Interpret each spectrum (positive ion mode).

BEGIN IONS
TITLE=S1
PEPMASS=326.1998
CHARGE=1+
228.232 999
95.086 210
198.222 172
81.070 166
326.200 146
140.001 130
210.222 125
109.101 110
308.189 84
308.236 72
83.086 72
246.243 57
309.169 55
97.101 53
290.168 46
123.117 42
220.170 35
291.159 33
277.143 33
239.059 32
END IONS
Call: C14H32NO5S+; most likely C14H31NO5S as [M+H]+. No structure assigned. Class: Organic sulfuric acids and derivatives. Elutes at 517 s.
Annotated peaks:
- 326.200 C14H32NO5S+ (precursor)
- 308.189 C14H30NO4S+ (H2O lost)
- 246.243 C14H32NO2+ (SO3 lost)
- 228.232 C14H30NO+ (H2O4S lost)
- 198.222 C13H28N+
- 140.001 C2H6NO4S+
- 123.117 C9H15+
- 109.101 C8H13+
- 97.101 C7H13+
- 95.086 C7H11+
- 83.086 C6H11+
- 81.070 C6H9+

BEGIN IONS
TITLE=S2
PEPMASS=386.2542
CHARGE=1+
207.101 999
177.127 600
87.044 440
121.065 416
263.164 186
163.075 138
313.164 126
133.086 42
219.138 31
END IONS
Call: Composition C20H36NO6+; not identified further. Class: Benzene and substituted derivatives. Elutes at 527 s.
Annotated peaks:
- 313.164 C16H25O6+ (C4H11N lost)
- 207.101 C12H15O3+
- 177.127 C12H17O+
- 163.075 C10H11O2+
- 133.086 C6H13O3+
- 121.065 C8H9O+
- 87.044 C4H7O2+

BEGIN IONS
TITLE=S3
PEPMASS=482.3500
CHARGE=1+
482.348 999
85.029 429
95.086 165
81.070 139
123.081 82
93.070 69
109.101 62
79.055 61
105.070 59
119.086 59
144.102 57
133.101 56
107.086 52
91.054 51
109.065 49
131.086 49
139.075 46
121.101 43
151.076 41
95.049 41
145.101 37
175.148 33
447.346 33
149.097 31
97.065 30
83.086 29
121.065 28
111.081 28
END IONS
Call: Fragments are those of a acylcarnitine. Mass fits CAR 20:3;O2, C27H47NO6, as [M+H]+. Elutes at 528 s.
Annotated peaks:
- 482.348 C27H48NO6+ (precursor)
- 175.148 C13H19+
- 151.076 C9H11O2+
- 149.097 C10H13O+
- 145.101 C11H13+
- 144.102 C7H14NO2+
- 139.075 C8H11O2+
- 133.101 C10H13+
- 131.086 C10H11+
- 123.081 C8H11O+
- 121.101 C9H13+
- 121.065 C8H9O+
- 119.086 C9H11+
- 111.081 C7H11O+
- 109.101 C8H13+
- 109.065 C7H9O+
- 107.086 C8H11+
- 105.070 C8H9+
- 97.065 C6H9O+
- 95.086 C7H11+
- 95.049 C6H7O+
- 93.070 C7H9+
- 91.054 C7H7+
- 85.029 C4H5O2+
- 83.086 C6H11+
- 81.070 C6H9+
- 79.055 C6H7+

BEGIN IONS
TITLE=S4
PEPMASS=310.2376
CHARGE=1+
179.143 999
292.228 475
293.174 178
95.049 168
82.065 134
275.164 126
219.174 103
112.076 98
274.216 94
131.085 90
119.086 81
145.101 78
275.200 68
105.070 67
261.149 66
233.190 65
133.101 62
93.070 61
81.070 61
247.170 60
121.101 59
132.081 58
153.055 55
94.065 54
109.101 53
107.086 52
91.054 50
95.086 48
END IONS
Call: Composition C18H32NO3+; not identified further. Elutes at 531 s.
Possible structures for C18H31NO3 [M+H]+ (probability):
- 10% CCCCCCCc1ccc(CCC=CC(O)C(N)CO)o1 (in silico)
- 90% not listed
Annotated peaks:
- 292.228 C18H30NO2+ (H2O lost)
- 275.200 C18H27O2+ (H2O + NH3 lost)
- 274.216 C18H28NO+ (2 H2O lost)
- 247.170 C16H23O2+ (C2H9NO lost)
- 233.190 C16H25O+ (C2H7NO2 lost)
- 219.174 C15H23O+ (C3H9NO2 lost)
- 179.143 C12H19O+
- 153.055 C8H9O3+
- 145.101 C11H13+
- 133.101 C10H13+
- 132.081 C9H10N+
- 131.085 C10H11+
- 121.101 C9H13+
- 119.086 C9H11+
- 112.076 C6H10NO+
- 109.101 C8H13+
- 107.086 C8H11+
- 105.070 C8H9+
- 95.086 C7H11+
- 95.049 C6H7O+
- 94.065 C6H8N+
- 93.070 C7H9+
- 91.054 C7H7+
- 82.065 C5H8N+
- 81.070 C6H9+

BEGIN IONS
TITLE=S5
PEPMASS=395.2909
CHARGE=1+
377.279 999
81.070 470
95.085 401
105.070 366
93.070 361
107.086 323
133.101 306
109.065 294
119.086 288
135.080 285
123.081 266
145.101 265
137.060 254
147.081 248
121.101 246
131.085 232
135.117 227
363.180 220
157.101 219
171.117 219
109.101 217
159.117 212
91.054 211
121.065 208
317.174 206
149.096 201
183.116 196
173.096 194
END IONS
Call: Unknown. Elutes at 531 s.

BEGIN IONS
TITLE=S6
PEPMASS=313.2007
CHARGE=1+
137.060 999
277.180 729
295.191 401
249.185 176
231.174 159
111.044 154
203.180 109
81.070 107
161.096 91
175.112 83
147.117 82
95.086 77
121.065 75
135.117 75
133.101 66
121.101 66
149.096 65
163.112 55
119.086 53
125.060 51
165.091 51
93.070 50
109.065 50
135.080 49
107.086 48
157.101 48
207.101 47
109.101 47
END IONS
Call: Composition C17H29O5+; not identified further. Elutes at 533 s.
Annotated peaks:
- 295.191 C17H27O4+ (H2O lost)
- 277.180 C17H25O3+ (2 H2O lost)
- 249.185 C16H25O2+ (CH2O2 + H2O lost)
- 231.174 C16H23O+ (CH6O4 lost)
- 203.180 C15H23+
- 165.091 C10H13O2+
- 163.112 C11H15O+
- 161.096 C11H13O+
- 157.101 C12H13+
- 149.096 C10H13O+
- 147.117 C11H15+
- 137.060 C8H9O2+
- 135.117 C10H15+
- 135.080 C9H11O+
- 133.101 C10H13+
- 125.060 C7H9O2+
- 121.101 C9H13+
- 121.065 C8H9O+
- 119.086 C9H11+
- 111.044 C6H7O2+
- 109.101 C8H13+
- 109.065 C7H9O+
- 107.086 C8H11+
- 95.086 C7H11+
- 93.070 C7H9+
- 81.070 C6H9+

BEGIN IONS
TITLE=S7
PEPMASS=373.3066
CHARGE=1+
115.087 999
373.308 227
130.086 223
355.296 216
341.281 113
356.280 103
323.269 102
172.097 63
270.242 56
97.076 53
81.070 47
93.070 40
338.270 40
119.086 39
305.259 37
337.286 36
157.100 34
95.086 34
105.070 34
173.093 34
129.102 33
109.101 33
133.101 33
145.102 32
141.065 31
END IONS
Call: C20H41N2O4+; most likely C20H40N2O4 as [M+H]+. No structure assigned. Class: Carboxylic acids and derivatives. Elutes at 535 s.
Possible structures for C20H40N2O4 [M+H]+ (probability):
- 6% CCCCCCCCCCCCC(O)CC(=O)NC(CCCN)C(=O)O (in silico)
- 94% not listed
Annotated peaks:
- 373.308 C20H41N2O4+ (precursor)
- 356.280 C20H38NO4+ (NH3 lost)
- 355.296 C20H39N2O3+ (H2O lost)
- 341.281 C19H37N2O3+ (CH4O lost)
- 338.270 C20H36NO3+ (H2O + NH3 lost)
- 323.269 C19H35N2O2+ (CH6O2 lost)
- 270.242 C16H32NO2+
- 172.097 C8H14NO3+
- 130.086 C6H12NO2+
- 115.087 C5H11N2O+
- 97.076 C5H9N2+
- 93.070 C7H9+
- 81.070 C6H9+

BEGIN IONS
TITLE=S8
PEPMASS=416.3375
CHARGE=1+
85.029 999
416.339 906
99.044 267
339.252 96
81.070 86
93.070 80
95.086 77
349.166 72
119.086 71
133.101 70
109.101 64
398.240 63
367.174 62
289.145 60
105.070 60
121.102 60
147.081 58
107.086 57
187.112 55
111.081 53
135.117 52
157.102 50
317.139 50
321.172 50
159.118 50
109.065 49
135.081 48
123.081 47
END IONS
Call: Level 3: CAR 16:0;O | C23H45NO5 | [M+H]+. Elutes at 540 s.
Annotated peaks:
- 416.339 C23H46NO5+ (precursor)
- 339.252 C20H35O4+ (C3H11NO lost)
- 187.112 C13H15O+
- 159.118 C12H15+
- 157.102 C12H13+
- 147.081 C10H11O+
- 135.117 C10H15+
- 135.081 C9H11O+
- 133.101 C10H13+
- 123.081 C8H11O+
- 121.102 C9H13+
- 119.086 C9H11+
- 111.081 C7H11O+
- 109.101 C8H13+
- 109.065 C7H9O+
- 107.086 C8H11+
- 105.070 C8H9+
- 99.044 C5H7O2+
- 95.086 C7H11+
- 93.070 C7H9+
- 85.029 C4H5O2+
- 81.070 C6H9+

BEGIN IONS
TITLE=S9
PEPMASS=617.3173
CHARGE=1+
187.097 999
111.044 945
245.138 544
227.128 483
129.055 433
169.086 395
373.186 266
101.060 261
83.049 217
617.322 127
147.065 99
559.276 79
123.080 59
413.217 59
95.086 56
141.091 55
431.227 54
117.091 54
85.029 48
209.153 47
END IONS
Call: Composition C30H49O13+; not identified further. Elutes at 542 s.
Annotated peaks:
- 617.322 C30H49O13+ (precursor)
- 559.276 C27H43O12+ (C3H6O lost)
- 431.227 C21H35O9+
- 413.217 C21H33O8+
- 373.186 C18H29O8+
- 245.138 C12H21O5+
- 227.128 C12H19O4+
- 209.153 C13H21O2+
- 187.097 C9H15O4+
- 169.086 C9H13O3+
- 147.065 C6H11O4+
- 141.091 C8H13O2+
- 129.055 C6H9O3+
- 123.080 C8H11O+
- 117.091 C6H13O2+
- 111.044 C6H7O2+
- 101.060 C5H9O2+
- 95.086 C7H11+
- 85.029 C4H5O2+
- 83.049 C5H7O+

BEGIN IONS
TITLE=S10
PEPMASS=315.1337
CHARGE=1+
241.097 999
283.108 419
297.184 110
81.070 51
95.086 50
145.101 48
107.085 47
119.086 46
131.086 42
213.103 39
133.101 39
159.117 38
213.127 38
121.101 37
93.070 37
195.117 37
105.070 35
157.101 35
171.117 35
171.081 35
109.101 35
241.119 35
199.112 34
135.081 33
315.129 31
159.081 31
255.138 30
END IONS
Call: C17H19N2O4+; most likely C17H18N2O4 as [M+H]+. No structure assigned. Elutes at 549 s.
Annotated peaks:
- 283.108 C16H15N2O3+ (CH4O lost)
- 241.097 C14H13N2O2+ (C3H6O2 lost)
- 145.101 C11H13+
- 131.086 C10H11+
- 119.086 C9H11+
- 107.085 C8H11+
- 95.086 C7H11+
- 81.070 C6H9+

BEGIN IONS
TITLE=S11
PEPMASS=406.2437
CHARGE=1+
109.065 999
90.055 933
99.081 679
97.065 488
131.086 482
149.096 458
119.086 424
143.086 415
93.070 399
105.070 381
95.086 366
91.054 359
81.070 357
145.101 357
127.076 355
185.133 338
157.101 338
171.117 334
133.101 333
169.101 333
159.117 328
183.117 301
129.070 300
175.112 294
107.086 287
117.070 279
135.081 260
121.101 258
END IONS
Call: Composition C19H36NO8+; not identified further. Elutes at 552 s.
Annotated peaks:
- 185.133 C14H17+
- 183.117 C14H15+
- 175.112 C12H15O+
- 171.117 C13H15+
- 169.101 C13H13+
- 159.117 C12H15+
- 157.101 C12H13+
- 149.096 C10H13O+
- 145.101 C11H13+
- 143.086 C11H11+
- 135.081 C9H11O+
- 133.101 C10H13+
- 131.086 C10H11+
- 129.070 C10H9+
- 127.076 C7H11O2+
- 121.101 C9H13+
- 119.086 C9H11+
- 117.070 C9H9+
- 109.065 C7H9O+
- 107.086 C8H11+
- 105.070 C8H9+
- 99.081 C6H11O+
- 97.065 C6H9O+
- 95.086 C7H11+
- 93.070 C7H9+
- 91.054 C7H7+
- 90.055 C3H8NO2+
- 81.070 C6H9+

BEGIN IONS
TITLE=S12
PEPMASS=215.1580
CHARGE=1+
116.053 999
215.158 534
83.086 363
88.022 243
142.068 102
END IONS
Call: C11H23N2S+; most likely C11H22N2S as [M+H]+. No structure assigned. Elutes at 552 s.
Annotated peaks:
- 215.158 C11H23N2S+ (precursor)
- 142.068 C7H12NS+ (C4H11N lost)
- 116.053 C5H10NS+ (C6H13N lost)
- 88.022 C3H6NS+
- 83.086 C6H11+

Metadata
Source given for the study: environmental samples
Instrument: Q Exactive
Sample: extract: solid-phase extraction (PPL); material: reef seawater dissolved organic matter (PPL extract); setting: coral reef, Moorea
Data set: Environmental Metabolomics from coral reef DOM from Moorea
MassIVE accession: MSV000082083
